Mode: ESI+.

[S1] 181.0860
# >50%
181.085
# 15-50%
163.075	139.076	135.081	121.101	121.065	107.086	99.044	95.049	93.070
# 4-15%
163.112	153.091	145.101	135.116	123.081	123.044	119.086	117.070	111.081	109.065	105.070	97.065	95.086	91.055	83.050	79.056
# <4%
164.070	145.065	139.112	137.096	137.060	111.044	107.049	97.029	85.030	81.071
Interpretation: Composition C10H13O3+; not identified further. Confidence 1.00. It comes off at 230 s.
Fragment ions: 91.055 C7H7+ (loss of C3H6O3); 93.070 C7H9+ (loss of C3H4O3); 95.049 C6H7O+ (loss of C4H6O2); 95.086 C7H11+ (loss of C3H2O3); 97.029 C5H5O2+ (loss of C5H8O); 97.065 C6H9O+ (loss of C4H4O2); 99.044 C5H7O2+ (loss of C5H6O); 105.070 C8H9+ (loss of C2H4O3); 107.049 C7H7O+ (loss of C3H6O2); 107.086 C8H11+ (loss of C2H2O3); 109.065 C7H9O+ (loss of C3H4O2); 111.044 C6H7O2+ (loss of C4H6O); 111.081 C7H11O+ (loss of C3H2O2); 117.070 C9H9+ (loss of CH2O2 + H2O); 119.086 C9H11+ (loss of CH2O3); 121.065 C8H9O+ (loss of C2H4O2); 123.044 C7H7O2+ (loss of C3H6O); 135.081 C9H11O+ (loss of CH2O2); 137.060 C8H9O2+ (loss of C2H4O); 137.096 C9H13O+ (loss of CO2); 139.076 C8H11O2+ (loss of C2H2O); 145.065 C10H9O+ (loss of 2 H2O); 153.091 C9H13O2+ (loss of CO); 163.075 C10H11O2+ (loss of H2O); 181.085 C10H13O3+ precursor

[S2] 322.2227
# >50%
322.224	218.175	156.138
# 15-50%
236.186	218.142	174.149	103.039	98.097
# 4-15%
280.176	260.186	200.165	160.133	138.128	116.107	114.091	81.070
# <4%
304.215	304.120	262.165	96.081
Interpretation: Composition C15H32NO6+; not identified further. Confidence 0.96. It comes off at 231 s.
Fragment ions: 81.070 C6H9+; 98.097 C6H12N+; 103.039 C4H7O3+; 114.091 C6H12NO+; 116.107 C6H14NO+; 138.128 C9H16N+; 156.138 C9H18NO+; 160.133 C8H18NO2+; 174.149 C9H20NO2+; 200.165 C11H22NO2+; 218.175 C11H24NO3+; 236.186 C11H26NO4+ (loss of C4H6O2); 260.186 C13H26NO4+ (loss of C2H6O2); 280.176 C12H26NO6+ (loss of C3H6); 322.224 C15H32NO6+ precursor

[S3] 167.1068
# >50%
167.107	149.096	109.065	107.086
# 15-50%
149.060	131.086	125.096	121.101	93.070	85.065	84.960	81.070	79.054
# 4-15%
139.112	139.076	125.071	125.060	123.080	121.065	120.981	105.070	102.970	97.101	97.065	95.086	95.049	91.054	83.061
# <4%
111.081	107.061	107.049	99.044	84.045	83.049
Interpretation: Composition C10H15O2+; not identified further. Confidence 1.00. It comes off at 232 s.
Fragment ions: 79.054 C6H7+ (loss of C4H8O2); 81.070 C6H9+ (loss of C4H6O2); 85.065 C5H9O+ (loss of C5H6O); 91.054 C7H7+ (loss of C3H8O2); 93.070 C7H9+ (loss of C3H6O2); 95.049 C6H7O+ (loss of C4H8O); 95.086 C7H11+ (loss of C3H4O2); 97.065 C6H9O+ (loss of C4H6O); 97.101 C7H13+ (loss of C3H2O2); 105.070 C8H9+ (loss of C2H6O2); 107.086 C8H11+ (loss of C2H4O2); 109.065 C7H9O+ (loss of C3H6O); 121.065 C8H9O+ (loss of C2H6O); 125.060 C7H9O2+ (loss of C3H6); 125.096 C8H13O+ (loss of C2H2O); 131.086 C10H11+ (loss of 2 H2O); 139.076 C8H11O2+ (loss of C2H4); 139.112 C9H15O+ (loss of CO); 149.096 C10H13O+ (loss of H2O); 167.107 C10H15O2+ precursor

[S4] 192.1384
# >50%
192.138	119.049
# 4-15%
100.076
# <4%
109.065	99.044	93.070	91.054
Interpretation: Composition C12H18NO+; not identified further. Likely class: Benzene and substituted derivatives. Confidence 1.00. It comes off at 232 s.
Fragment ions: 100.076 C5H10NO+ (loss of C7H8); 119.049 C8H7O+ (loss of C4H11N); 192.138 C12H18NO+ precursor

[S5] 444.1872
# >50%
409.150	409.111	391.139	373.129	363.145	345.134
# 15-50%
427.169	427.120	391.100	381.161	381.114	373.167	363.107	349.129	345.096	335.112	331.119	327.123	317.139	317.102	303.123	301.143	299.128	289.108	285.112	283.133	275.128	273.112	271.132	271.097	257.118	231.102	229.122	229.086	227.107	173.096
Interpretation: Ion C20H30NO10+, likely [M+NH4]+ of C20H26O10; structure open. Confidence 0.99. It comes off at 232 s.
Fragment ions: 173.096 C12H13O+; 227.107 C15H15O2+; 229.086 C14H13O3+; 229.122 C15H17O2+; 231.102 C14H15O3+; 275.128 C16H19O4+; 283.133 C18H19O3+; 285.112 C17H17O4+; 299.128 C18H19O4+; 301.143 C18H21O4+; 303.123 C17H19O5+; 317.102 C17H17O6+; 317.139 C18H21O5+; 327.123 C19H19O5+; 335.112 C17H19O7+; 345.096 C18H17O7+ (loss of C2H13NO3); 345.134 C19H21O6+ (loss of CH9NO4); 349.129 C18H21O7+ (loss of C2H9NO3); 363.107 C18H19O8+ (loss of C2H11NO2); 363.145 C19H23O7+ (loss of CH7NO3); 373.129 C20H21O7+ (loss of H9NO3); 391.139 C20H23O8+ (loss of 2 H2O + NH3); 409.150 C20H25O9+ (loss of H2O + NH3)

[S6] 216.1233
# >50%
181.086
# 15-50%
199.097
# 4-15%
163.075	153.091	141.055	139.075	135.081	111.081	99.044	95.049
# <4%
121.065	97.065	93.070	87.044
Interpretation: Ion C10H18NO4+, likely [M+NH4]+ of C10H14O4; structure open. Confidence 0.97. It comes off at 232 s.
Fragment ions: 95.049 C6H7O+; 99.044 C5H7O2+; 111.081 C7H11O+; 135.081 C9H11O+ (loss of CH7NO3); 139.075 C8H11O2+ (loss of C2H7NO2); 141.055 C7H9O3+ (loss of C3H9NO); 153.091 C9H13O2+ (loss of CH5NO2); 163.075 C10H11O2+ (loss of 2 H2O + NH3); 181.086 C10H13O3+ (loss of H2O + NH3); 199.097 C10H15O4+ (loss of NH3)

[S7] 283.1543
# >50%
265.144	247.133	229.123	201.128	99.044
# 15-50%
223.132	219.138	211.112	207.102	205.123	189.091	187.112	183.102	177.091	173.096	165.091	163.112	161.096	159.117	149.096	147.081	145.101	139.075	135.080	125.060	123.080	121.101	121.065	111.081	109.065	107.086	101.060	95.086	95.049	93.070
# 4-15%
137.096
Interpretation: Composition C15H23O5+; not identified further. Confidence 1.00. It comes off at 233 s.
Fragment ions: 93.070 C7H9+; 95.049 C6H7O+; 95.086 C7H11+; 99.044 C5H7O2+; 101.060 C5H9O2+; 107.086 C8H11+; 109.065 C7H9O+; 111.081 C7H11O+; 121.065 C8H9O+; 125.060 C7H9O2+; 135.080 C9H11O+; 137.096 C9H13O+; 139.075 C8H11O2+; 145.101 C11H13+; 147.081 C10H11O+; 149.096 C10H13O+; 159.117 C12H15+; 161.096 C11H13O+; 163.112 C11H15O+; 165.091 C10H13O2+; 173.096 C12H13O+; 177.091 C11H13O2+; 183.102 C10H15O3+; 187.112 C13H15O+ (loss of C2H8O4); 189.091 C12H13O2+ (loss of C3H10O3); 201.128 C14H17O+ (loss of CH6O4); 205.123 C13H17O2+ (loss of C2H6O3); 207.102 C12H15O3+ (loss of C3H8O2); 211.112 C15H15O+ (loss of H8O4); 219.138 C14H19O2+ (loss of CH2O2 + H2O); 229.123 C15H17O2+ (loss of 3 H2O); 247.133 C15H19O3+ (loss of 2 H2O); 265.144 C15H21O4+ (loss of H2O)

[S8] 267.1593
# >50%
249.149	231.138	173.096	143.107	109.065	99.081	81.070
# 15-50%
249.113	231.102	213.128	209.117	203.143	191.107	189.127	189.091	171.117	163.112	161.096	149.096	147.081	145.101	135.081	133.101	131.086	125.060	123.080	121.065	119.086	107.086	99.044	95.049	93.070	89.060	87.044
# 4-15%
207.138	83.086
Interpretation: Composition C15H23O4+; not identified further. Likely class: Prenol lipids. Confidence 1.00. It comes off at 233 s.
Fragment ions: 81.070 C6H9+; 83.086 C6H11+; 87.044 C4H7O2+; 93.070 C7H9+; 95.049 C6H7O+; 99.044 C5H7O2+; 99.081 C6H11O+; 107.086 C8H11+; 109.065 C7H9O+; 119.086 C9H11+; 121.065 C8H9O+; 125.060 C7H9O2+; 131.086 C10H11+; 135.081 C9H11O+; 143.107 C8H15O2+; 145.101 C11H13+; 147.081 C10H11O+; 149.096 C10H13O+; 161.096 C11H13O+; 163.112 C11H15O+; 171.117 C13H15+ (loss of C2H8O4); 173.096 C12H13O+ (loss of C3H10O3); 189.091 C12H13O2+ (loss of C3H10O2); 189.127 C13H17O+ (loss of C2H6O3); 191.107 C12H15O2+ (loss of C3H8O2); 203.143 C14H19O+ (loss of CH2O2 + H2O); 207.138 C13H19O2+ (loss of C2H4O2); 209.117 C12H17O3+ (loss of C3H6O); 213.128 C15H17O+ (loss of 3 H2O); 231.138 C15H19O2+ (loss of 2 H2O); 249.149 C15H21O3+ (loss of H2O)

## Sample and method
Source given for the study: environmental samples
Acquired on: Q Exactive
Study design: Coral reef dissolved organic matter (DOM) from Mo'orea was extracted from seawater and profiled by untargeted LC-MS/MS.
Method: Q Exactive LC-MS/MS, PPL extract
Material: seawater DOM (PPL extract)
Setting: coral reef, Mo'orea
Study: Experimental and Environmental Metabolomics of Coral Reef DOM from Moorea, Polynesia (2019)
